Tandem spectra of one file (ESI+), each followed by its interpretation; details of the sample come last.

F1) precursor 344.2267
89.0590 (Intensität 37) <C4H9O2+ (*CCOCCO)>
133.0847 (Intensität 34) <C6H13O3+ (*CCOCCOCCO)>
177.1099 (Intensität 12)
221.1340 (Intensität 5)
327.2002 (Intensität 100) <C14H31O8+ loss of NH3>
328.2020 (Intensität 18)
344.2262 (Intensität 6) <C14H34NO8+ (precursor)>
Assignment: C14H30O8, seen as [M+NH4]+; assigned to heptaethylene glycol, OCCOCCOCCOCCOCCOCCOCCO. Likely class: Organooxygen compounds. (p = 0.97). Elutes at 141 s.
Structure candidates for C14H30O8 [M+NH4]+, most likely first: 0.97 heptaethylene glycol, OCCOCCOCCOCCOCCOCCOCCO; 0.03 other

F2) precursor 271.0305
92.0485 (Intensität 14) <C6H6N+ (*c1ccc(N)cc1)>
108.0431 (Intensität 16)
116.0265 (Intensität 5) <C3H6N3S+>
156.0096 (Intensität 100) <C4H4N4OS+•>
157.0134 (Intensität 5)
271.0307 (Intensität 45) <C9H11N4O2S2+ (precursor)>
Assignment: Level 2: sulfamethizole | C9H10N4O2S2 | [M+H]+ | Cc1nnc(NS(=O)(=O)c2ccc(N)cc2)s1 Isomers are not excluded. Belongs to Benzenoids / Benzene and substituted derivatives. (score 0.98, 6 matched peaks). Elutes at 151 s.

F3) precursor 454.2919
85.0997 (Intensität 5)
99.0783 (Intensität 7)
155.0089 (Intensität 9)
216.0643 (Intensität 7)
283.2752 (Intensität 6)
313.2726 (Intensität 100) <C19H37O3+>
314.2743 (Intensität 13)
339.1375 (Intensität 9)
393.2297 (Intensität 7)
436.2830 (Intensität 11) <C21H43NO6P+ loss of H2O>
437.2970 (Intensität 12)
451.2316 (Intensität 6)
452.2344 (Intensität 16)
454.2895 (Intensität 33) <C21H45NO7P+ (precursor)>
Assignment: Lipid: LPE 16:0 (C21H44NO7P, [M+H]+). The spectrum gives chain length, not branching or attachment site. Elutes at 346 s.

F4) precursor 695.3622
149.1394 (Intensität 20) <C5H17N4O+>
172.1213 (Intensität 26)
255.2062 (Intensität 27)
395.2596 (Intensität 20)
397.2315 (Intensität 46)
515.2979 (Intensität 24) <C32H37F2N4+>
518.2847 (Intensität 28)
575.3242 (Intensität 28)
635.3384 (Intensität 45) <C37H41F2N8+ loss of C2H4O2>
636.3423 (Intensität 24) <C37H43FN7O2+ loss of C2H2FN>
637.3242 (Intensität 49) <C38H41F2N5O2+•>
638.3257 (Intensität 32)
693.3301 (Intensität 33)
695.3564 (Intensität 100) <C39H45F2N8O2+ (precursor)>
Assignment: Ion C39H45F2N8O2+; neutral C39H44F2N8O2, RDBE 21; structure open. Elutes at 361 s.

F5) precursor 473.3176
119.0675 (Intensität 6)
249.0666 (Intensität 55) <C13H14O3P+>
250.0715 (Intensität 10)
305.1276 (Intensität 33) <C17H22O3P+>
306.1292 (Intensität 16)
361.1938 (Intensität 100) <C21H30O3P+>
362.1974 (Intensität 30)
363.1925 (Intensität 6)
417.2544 (Intensität 58) <C25H38O3P+ loss of C4H8>
417.3589 (Intensität 11)
418.2611 (Intensität 11) <C25H39O3P+•>
419.2771 (Intensität 5)
471.3295 (Intensität 14)
473.3191 (Intensität 85) <C29H46O3P+ (precursor)>
Assignment: Ion C29H46O3P+, likely [M+H]+ of C29H45O3P; structure open. Likely class: Benzene and substituted derivatives. (p = 0.90). Elutes at 501 s.
Structure candidates for C29H45O3P [M+H]+, most likely first: 0.25 CC(C)(C)c1ccc(OP(C)(=O)Oc2ccc(C(C)(C)C)cc2C(C)(C)C)c(C(C)(C)C)c1; 0.14 bis(2,4-ditert-butylphenyl) methyl phosphite, COP(Oc1ccc(C(C)(C)C)cc1C(C)(C)C)Oc1ccc(C(C)(C)C)cc1C(C)(C)C; 0.11 Cc1cc(C(C)(C)C)c(OP(O)Oc2ccc(C(C)(C)C)cc2C(C)(C)C)c(C(C)(C)C)c1; 0.50 other

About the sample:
Organism or sample type: Homo sapiens
MS platform: maXis
Study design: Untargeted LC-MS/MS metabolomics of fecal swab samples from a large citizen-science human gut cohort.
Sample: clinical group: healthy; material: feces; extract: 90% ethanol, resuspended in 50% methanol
Study: AmericanGut3K dataset
Tags: Fecal
Repository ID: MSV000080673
